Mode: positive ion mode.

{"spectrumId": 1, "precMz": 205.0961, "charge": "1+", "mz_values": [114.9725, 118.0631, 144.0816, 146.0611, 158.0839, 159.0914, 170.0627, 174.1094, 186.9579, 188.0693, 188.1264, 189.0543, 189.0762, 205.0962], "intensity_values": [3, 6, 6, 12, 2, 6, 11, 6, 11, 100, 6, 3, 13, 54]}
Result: Tentative: Tryptophan (C11H12N2O2, [M+H]+), NC(Cc1c[nH]c2ccccc12)C(=O)O, or a close isomer. The spectrum does not separate it from O=C(O)CNCc1c[nH]c2ccccc12. Belongs to Indoles and derivatives. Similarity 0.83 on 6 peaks. Elutes at 1.4 min.
Peak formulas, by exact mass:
- 118.0631 = C8H8N+ loss of C3H5NO2
- 144.0816 = C10H10N+ loss of CH3NO2
- 146.0611 = C9H8NO+ loss of C2H5NO
- 159.0914 = C10H11N2+ loss of CH2O2
- 188.0693 = C11H10NO2+ loss of NH3
- 205.0962 = C11H13N2O2+ (precursor)

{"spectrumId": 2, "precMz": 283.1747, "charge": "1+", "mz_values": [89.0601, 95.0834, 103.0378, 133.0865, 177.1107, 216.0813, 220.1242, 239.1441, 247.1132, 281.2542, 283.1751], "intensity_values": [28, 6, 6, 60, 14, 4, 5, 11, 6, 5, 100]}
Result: The ion is C12H27O7+. Likely class: Organooxygen compounds. Possibly formed in the source. Elutes at 2.2 min.
Peak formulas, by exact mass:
- 89.0601 = C4H9O2+
- 103.0378 = C4H7O3+
- 133.0865 = C6H13O3+
- 177.1107 = C8H17O4+
- 283.1751 = C12H27O7+ (precursor)

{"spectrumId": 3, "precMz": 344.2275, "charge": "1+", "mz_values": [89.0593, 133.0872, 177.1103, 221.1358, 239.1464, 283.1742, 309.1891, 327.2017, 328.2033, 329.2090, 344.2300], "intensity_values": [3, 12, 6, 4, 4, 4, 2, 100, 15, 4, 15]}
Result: heptaethylene glycol, OCCOCCOCCOCCOCCOCCOCCO; C14H30O8, [M+NH4]+. No standard was run. Likely class: Organooxygen compounds. Elutes at 2.2 min.
Ranked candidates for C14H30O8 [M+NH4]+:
- heptaethylene glycol, OCCOCCOCCOCCOCCOCCOCCO (0.97)
- other (0.03)
Peak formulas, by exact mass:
- 133.0872 = C6H13O3+ from *CCOCCOCCO
- 177.1103 = C8H17O4+ from *CCOCCOCCOCCO
- 327.2017 = C14H31O8+ loss of NH3
- 344.2300 = C14H34NO8+ (precursor)

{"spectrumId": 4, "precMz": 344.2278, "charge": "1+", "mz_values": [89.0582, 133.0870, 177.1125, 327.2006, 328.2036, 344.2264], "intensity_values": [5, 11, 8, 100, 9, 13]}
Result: heptaethylene glycol, OCCOCCOCCOCCOCCOCCOCCO; C14H30O8, [M+NH4]+. No standard was run. Likely class: Organooxygen compounds. Elutes at 2.3 min.
Ranked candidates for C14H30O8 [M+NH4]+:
- heptaethylene glycol, OCCOCCOCCOCCOCCOCCOCCO (0.97)
- other (0.03)
Peak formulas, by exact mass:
- 89.0582 = C4H9O2+ from *CCOCCO
- 133.0870 = C6H13O3+ from *CCOCCOCCO
- 177.1125 = C8H17O4+ from *CCOCCOCCOCCO
- 327.2006 = C14H31O8+ loss of NH3
- 344.2264 = C14H34NO8+ (precursor)

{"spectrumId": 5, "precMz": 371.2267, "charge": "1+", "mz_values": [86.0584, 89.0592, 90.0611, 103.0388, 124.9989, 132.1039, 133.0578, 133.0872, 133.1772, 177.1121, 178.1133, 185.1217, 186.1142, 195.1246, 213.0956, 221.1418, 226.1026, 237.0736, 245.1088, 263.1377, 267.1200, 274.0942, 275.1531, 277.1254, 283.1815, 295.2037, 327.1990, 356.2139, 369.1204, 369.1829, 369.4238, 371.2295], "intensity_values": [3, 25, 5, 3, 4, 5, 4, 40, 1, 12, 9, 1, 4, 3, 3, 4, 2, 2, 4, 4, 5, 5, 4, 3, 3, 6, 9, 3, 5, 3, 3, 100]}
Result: The ion is C16H35O9+. Elutes at 2.4 min.
Peak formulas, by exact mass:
- 89.0592 = C4H9O2+
- 103.0388 = C4H7O3+
- 133.0872 = C6H13O3+
- 177.1121 = C8H17O4+
- 195.1246 = C8H19O5+
- 213.0956 = C7H17O7+
- 327.1990 = C14H31O8+ loss of C2H4O
- 371.2295 = C16H35O9+ (precursor)

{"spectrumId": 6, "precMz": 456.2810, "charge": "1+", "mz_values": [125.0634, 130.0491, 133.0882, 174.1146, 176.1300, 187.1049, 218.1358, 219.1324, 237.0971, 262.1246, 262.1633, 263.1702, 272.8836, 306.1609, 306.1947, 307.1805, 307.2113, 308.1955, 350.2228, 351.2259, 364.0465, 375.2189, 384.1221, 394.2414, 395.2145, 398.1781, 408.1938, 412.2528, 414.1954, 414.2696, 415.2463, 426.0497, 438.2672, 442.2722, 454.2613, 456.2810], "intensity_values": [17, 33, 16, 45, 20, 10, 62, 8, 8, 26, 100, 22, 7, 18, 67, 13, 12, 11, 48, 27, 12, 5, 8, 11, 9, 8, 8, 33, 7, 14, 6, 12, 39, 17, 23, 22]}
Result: The ion is C20H42NO10+. Another ion of the same compound would help confirm this. Elutes at 2.6 min.
Peak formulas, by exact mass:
- 130.0491 = C5H8NO3+
- 218.1358 = C10H20NO4+
- 237.0971 = C9H17O7+
- 262.1633 = C12H24NO5+
- 307.2113 = C15H31O6+
- 394.2414 = C18H36NO8+ loss of C2H6O2
- 412.2528 = C18H38NO9+ loss of C2H4O
- 414.2696 = C18H40NO9+ loss of C2H2O
- 438.2672 = C20H40NO9+ loss of H2O
- 456.2810 = C20H42NO10+ (precursor)

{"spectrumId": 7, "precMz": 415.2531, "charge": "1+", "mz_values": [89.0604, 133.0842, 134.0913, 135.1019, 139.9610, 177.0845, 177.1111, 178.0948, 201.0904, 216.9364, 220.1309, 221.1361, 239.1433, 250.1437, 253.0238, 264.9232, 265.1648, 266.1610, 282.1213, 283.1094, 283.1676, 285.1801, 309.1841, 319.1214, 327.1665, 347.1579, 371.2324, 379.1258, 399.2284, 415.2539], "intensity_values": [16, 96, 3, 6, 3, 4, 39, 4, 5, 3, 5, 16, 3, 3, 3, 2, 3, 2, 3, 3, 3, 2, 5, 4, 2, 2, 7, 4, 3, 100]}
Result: Formula C18H38O10, ion [M+H]+. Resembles Nonaethylene glycol (C(COCCOCCOCCOCCOCCO)OCCOCCOCCO) but not peak for peak; possibly an isomer. Belongs to Organooxygen compounds. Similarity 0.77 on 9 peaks. Elutes at 2.6 min.
Peak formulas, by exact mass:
- 89.0604 = C4H9O2+
- 133.0842 = C6H13O3+
- 177.1111 = C8H17O4+
- 221.1361 = C10H21O5+
- 265.1648 = C12H25O6+

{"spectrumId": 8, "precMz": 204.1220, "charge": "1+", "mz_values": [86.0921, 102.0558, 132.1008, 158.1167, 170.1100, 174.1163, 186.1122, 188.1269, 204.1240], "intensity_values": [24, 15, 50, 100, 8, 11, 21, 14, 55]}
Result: The ion is C9H18NO4+. Likely class: Carboxylic acids and derivatives. Elutes at 2.7 min.
Peak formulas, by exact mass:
- 102.0558 = C4H8NO2+
- 132.1008 = C6H14NO2+ loss of C3H4O2
- 158.1167 = C8H16NO2+ loss of CH2O2
- 186.1122 = C9H16NO3+ loss of H2O
- 204.1240 = C9H18NO4+ (precursor)

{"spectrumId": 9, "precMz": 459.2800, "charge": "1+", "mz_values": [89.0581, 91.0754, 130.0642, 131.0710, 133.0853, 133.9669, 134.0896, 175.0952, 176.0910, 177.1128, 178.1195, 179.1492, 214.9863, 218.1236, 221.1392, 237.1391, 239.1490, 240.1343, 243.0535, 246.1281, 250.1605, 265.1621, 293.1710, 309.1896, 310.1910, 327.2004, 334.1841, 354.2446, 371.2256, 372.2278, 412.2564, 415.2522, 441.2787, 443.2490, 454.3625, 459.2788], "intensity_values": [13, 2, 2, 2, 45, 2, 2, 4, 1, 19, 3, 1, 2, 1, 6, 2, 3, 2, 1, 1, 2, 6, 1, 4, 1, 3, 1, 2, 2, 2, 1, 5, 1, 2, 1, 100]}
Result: Formula C20H42O11, ion [M+H]+. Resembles decaethylene glycol (OCCOCCOCCOCCOCCOCCOCCOCCOCCOCCO) but not peak for peak; possibly an isomer. (Organic oxygen compounds > Organooxygen compounds). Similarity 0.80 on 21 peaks. Elutes at 2.7 min.
Peak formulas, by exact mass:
- 89.0581 = C4H9O2+
- 91.0754 = C4H11O2+
- 131.0710 = C6H11O3+
- 133.0853 = C6H13O3+
- 175.0952 = C8H15O4+
- 177.1128 = C8H17O4+
- 221.1392 = C10H21O5+
- 239.1490 = C10H23O6+
- 265.1621 = C12H25O6+
- 309.1896 = C14H29O7+
- 327.2004 = C14H31O8+
- 371.2256 = C16H35O9+ loss of C4H8O2
- 415.2522 = C18H39O10+ loss of C2H4O
- 459.2788 = C20H43O11+ (precursor)

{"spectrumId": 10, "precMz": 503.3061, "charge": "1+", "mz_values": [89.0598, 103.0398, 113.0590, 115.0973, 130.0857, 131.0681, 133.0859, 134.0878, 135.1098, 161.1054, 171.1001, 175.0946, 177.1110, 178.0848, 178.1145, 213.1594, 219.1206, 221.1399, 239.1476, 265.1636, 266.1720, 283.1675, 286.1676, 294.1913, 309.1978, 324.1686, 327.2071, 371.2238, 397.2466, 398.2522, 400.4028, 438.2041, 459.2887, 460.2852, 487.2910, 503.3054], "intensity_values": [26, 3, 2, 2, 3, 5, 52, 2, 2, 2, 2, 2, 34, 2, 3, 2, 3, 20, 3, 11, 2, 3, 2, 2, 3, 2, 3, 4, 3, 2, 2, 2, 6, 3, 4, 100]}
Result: The ion is C22H47O12+. Likely class: Organooxygen compounds. Elutes at 2.8 min.
Peak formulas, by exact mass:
- 89.0598 = C4H9O2+
- 103.0398 = C4H7O3+
- 133.0859 = C6H13O3+
- 175.0946 = C8H15O4+
- 177.1110 = C8H17O4+
- 219.1206 = C10H19O5+
- 221.1399 = C10H21O5+
- 239.1476 = C10H23O6+
- 265.1636 = C12H25O6+
- 371.2238 = C16H35O9+
- 397.2466 = C18H37O9+
- 503.3054 = C22H47O12+ (precursor)

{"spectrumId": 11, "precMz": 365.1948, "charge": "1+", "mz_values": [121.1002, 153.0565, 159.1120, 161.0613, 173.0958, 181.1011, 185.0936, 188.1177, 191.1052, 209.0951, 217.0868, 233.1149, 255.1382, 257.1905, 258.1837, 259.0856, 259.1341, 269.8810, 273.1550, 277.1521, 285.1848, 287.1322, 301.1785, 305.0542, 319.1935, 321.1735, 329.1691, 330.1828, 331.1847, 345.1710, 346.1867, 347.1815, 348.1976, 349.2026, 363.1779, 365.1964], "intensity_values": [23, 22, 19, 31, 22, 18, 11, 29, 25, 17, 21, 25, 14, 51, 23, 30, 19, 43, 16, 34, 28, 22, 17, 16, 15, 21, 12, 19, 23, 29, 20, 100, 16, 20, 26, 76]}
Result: The ion is C20H29O6+. Elutes at 4.1 min.
Peak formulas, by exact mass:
- 121.1002 = C9H13+
- 161.0613 = C10H9O2+
- 173.0958 = C12H13O+
- 181.1011 = C14H13+
- 191.1052 = C12H15O2+
- 217.0868 = C13H13O3+
- 233.1149 = C14H17O3+
- 255.1382 = C17H19O2+
- 257.1905 = C18H25O+
- 259.1341 = C16H19O3+
- 285.1848 = C19H25O2+ loss of CH4O4
- 301.1785 = C19H25O3+ loss of CH2O2 + H2O
- 319.1935 = C19H27O4+ loss of CH2O2
- 347.1815 = C20H27O5+ loss of H2O
- 365.1964 = C20H29O6+ (precursor)

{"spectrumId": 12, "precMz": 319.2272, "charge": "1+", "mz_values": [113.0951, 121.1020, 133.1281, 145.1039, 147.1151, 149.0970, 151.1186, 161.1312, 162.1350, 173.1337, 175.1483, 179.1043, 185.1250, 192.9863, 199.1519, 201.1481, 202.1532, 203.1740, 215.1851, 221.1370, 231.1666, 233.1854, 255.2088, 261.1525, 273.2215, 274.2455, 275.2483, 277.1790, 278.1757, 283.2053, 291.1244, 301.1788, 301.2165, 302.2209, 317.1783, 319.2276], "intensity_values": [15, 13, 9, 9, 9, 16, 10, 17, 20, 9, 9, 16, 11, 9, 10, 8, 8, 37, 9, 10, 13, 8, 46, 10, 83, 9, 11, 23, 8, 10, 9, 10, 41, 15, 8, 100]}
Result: The ion is C20H31O3+. Elutes at 4.3 min.
Ranked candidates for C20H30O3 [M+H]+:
- Isosteviol, CC12CCC3C(CCC4C(C)(C(=O)O)CCCC34C)(CC1=O)C2 (0.23)
- other (0.77)
Peak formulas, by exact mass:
- 113.0951 = C7H13O+
- 121.1020 = C9H13+
- 147.1151 = C11H15+
- 149.0970 = C10H13O+
- 161.1312 = C12H17+
- 173.1337 = C13H17+
- 175.1483 = C13H19+
- 201.1481 = C11H21O3+
- 255.2088 = C19H27+ loss of CH2O2 + H2O
- 273.2215 = C19H29O+ loss of CH2O2
- 277.1790 = C17H25O3+ loss of C3H6
- 283.2053 = C20H27O+ loss of 2 H2O
- 301.2165 = C20H29O2+ loss of H2O
- 319.2276 = C20H31O3+ (precursor)

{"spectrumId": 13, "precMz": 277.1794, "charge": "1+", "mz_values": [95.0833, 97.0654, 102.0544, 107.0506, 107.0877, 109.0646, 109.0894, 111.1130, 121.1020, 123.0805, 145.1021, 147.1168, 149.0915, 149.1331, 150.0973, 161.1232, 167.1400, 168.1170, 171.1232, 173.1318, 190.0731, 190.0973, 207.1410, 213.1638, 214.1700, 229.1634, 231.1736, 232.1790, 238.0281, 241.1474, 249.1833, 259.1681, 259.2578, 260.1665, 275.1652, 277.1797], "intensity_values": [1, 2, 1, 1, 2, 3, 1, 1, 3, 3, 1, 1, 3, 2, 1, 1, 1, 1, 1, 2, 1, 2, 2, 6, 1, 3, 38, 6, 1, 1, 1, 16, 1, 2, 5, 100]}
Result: The ion is C17H25O3+. Elutes at 4.3 min.
Peak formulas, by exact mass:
- 97.0654 = C6H9O+
- 109.0646 = C7H9O+
- 121.1020 = C9H13+
- 123.0805 = C8H11O+
- 149.1331 = C11H17+
- 173.1318 = C13H17+
- 213.1638 = C16H21+ loss of CH2O2 + H2O
- 231.1736 = C16H23O+ loss of CH2O2
- 259.1681 = C17H23O2+ loss of H2O
- 277.1797 = C17H25O3+ (precursor)

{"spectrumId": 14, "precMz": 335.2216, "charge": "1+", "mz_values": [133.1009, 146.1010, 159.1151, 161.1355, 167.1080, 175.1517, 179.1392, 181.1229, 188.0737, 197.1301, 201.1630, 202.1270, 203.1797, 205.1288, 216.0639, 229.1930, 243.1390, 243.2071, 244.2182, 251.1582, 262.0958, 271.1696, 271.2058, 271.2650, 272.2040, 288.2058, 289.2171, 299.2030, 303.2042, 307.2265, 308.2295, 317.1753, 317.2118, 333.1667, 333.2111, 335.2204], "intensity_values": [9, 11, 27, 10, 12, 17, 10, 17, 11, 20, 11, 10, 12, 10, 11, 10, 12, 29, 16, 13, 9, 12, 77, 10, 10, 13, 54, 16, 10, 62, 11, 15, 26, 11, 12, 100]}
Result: The ion is C20H31O4+. Elutes at 4.5 min.
Peak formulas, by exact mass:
- 133.1009 = C10H13+
- 159.1151 = C12H15+
- 167.1080 = C10H15O2+
- 181.1229 = C11H17O2+
- 201.1630 = C15H21+
- 203.1797 = C15H23+
- 229.1930 = C17H25+
- 271.1696 = C18H23O2+ loss of C2H8O2
- 271.2058 = C19H27O+ loss of CH2O2 + H2O
- 289.2171 = C19H29O2+ loss of CH2O2
- 299.2030 = C20H27O2+ loss of 2 H2O
- 307.2265 = C19H31O3+ loss of CO
- 317.2118 = C20H29O3+ loss of H2O
- 335.2204 = C20H31O4+ (precursor)

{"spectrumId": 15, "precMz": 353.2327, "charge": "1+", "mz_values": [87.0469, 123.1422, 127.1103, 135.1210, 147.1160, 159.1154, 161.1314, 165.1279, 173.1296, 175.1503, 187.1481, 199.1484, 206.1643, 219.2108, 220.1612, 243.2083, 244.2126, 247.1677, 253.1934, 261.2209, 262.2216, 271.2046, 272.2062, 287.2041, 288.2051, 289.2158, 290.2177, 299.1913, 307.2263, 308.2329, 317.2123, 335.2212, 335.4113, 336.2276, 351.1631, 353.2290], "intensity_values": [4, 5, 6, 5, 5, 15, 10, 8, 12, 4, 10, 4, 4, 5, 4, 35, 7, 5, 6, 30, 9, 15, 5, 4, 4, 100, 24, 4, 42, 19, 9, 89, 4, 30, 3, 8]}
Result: The ion is C20H33O5+. Elutes at 4.5 min.
Peak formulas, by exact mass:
- 127.1103 = C8H15O+
- 147.1160 = C11H15+
- 159.1154 = C12H15+
- 161.1314 = C12H17+
- 165.1279 = C11H17O+
- 187.1481 = C14H19+
- 219.2108 = C16H27+
- 243.2083 = C18H27+
- 247.1677 = C16H23O2+
- 253.1934 = C19H25+
- 261.2209 = C18H29O+ loss of C2H4O4
- 271.2046 = C19H27O+ loss of CH6O4
- 289.2158 = C19H29O2+ loss of CH2O2 + H2O
- 307.2263 = C19H31O3+ loss of CH2O2
- 317.2123 = C20H29O3+ loss of 2 H2O
- 335.2212 = C20H31O4+ loss of H2O
- 353.2290 = C20H33O5+ (precursor)

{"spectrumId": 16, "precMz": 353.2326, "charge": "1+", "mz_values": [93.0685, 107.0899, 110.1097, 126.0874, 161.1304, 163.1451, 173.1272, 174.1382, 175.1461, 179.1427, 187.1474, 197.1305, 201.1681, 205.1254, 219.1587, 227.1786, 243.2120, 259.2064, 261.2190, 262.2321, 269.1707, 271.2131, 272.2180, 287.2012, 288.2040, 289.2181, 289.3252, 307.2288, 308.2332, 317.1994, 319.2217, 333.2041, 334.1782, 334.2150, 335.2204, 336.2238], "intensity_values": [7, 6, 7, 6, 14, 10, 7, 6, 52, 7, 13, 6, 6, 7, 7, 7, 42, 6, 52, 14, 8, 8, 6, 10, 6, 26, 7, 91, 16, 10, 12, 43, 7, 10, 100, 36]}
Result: The ion is C20H33O5+. Elutes at 4.6 min.
Peak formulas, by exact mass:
- 93.0685 = C7H9+
- 161.1304 = C12H17+
- 175.1461 = C13H19+
- 179.1427 = C12H19O+
- 187.1474 = C14H19+
- 219.1587 = C11H23O4+
- 227.1786 = C17H23+
- 243.2120 = C18H27+
- 259.2064 = C18H27O+ loss of C2H6O4
- 261.2190 = C18H29O+ loss of C2H4O4
- 287.2012 = C19H27O2+ loss of CH6O3
- 289.2181 = C19H29O2+ loss of CH2O2 + H2O
- 307.2288 = C19H31O3+ loss of CH2O2
- 335.2204 = C20H31O4+ loss of H2O

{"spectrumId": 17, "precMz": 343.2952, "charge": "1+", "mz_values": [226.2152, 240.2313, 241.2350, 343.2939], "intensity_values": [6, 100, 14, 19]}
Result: The ion is C19H39N2O3+. Likely class: Carboxylic acids and derivatives. Elutes at 4.6 min.
Peak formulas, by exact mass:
- 226.2152 = C14H28NO+
- 240.2313 = C15H30NO+
- 343.2939 = C19H39N2O3+ (precursor)

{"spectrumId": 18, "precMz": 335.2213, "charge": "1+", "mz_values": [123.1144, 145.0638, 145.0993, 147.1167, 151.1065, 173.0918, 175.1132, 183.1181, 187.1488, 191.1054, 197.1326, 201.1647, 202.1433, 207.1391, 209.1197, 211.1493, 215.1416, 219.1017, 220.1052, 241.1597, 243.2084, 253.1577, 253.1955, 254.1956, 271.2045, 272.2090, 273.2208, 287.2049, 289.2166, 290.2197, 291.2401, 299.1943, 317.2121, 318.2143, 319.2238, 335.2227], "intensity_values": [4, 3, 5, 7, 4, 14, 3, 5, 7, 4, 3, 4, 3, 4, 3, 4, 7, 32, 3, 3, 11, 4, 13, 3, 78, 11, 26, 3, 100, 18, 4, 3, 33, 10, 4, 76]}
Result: Likely formula C20H30O4 ([M+H]+, ion C20H31O4+). Elutes at 4.7 min.
Peak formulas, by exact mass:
- 145.0993 = C11H13+
- 147.1167 = C11H15+
- 183.1181 = C14H15+
- 187.1488 = C14H19+
- 207.1391 = C13H19O2+
- 215.1416 = C15H19O+
- 219.1017 = C13H15O3+
- 243.2084 = C18H27+ loss of C2H4O4
- 253.1955 = C19H25+ loss of CH6O4
- 271.2045 = C19H27O+ loss of CH2O2 + H2O
- 273.2208 = C19H29O+ loss of CH2O3
- 289.2166 = C19H29O2+ loss of CH2O2
- 317.2121 = C20H29O3+ loss of H2O
- 335.2227 = C20H31O4+ (precursor)

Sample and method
Sample origin: Homo sapiens
Mass spectrometer: maXis
Preparation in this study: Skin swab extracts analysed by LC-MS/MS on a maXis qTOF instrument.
Material: skin swab extract
Project: skin swabs
Tags: skin swabs, lesions
Repository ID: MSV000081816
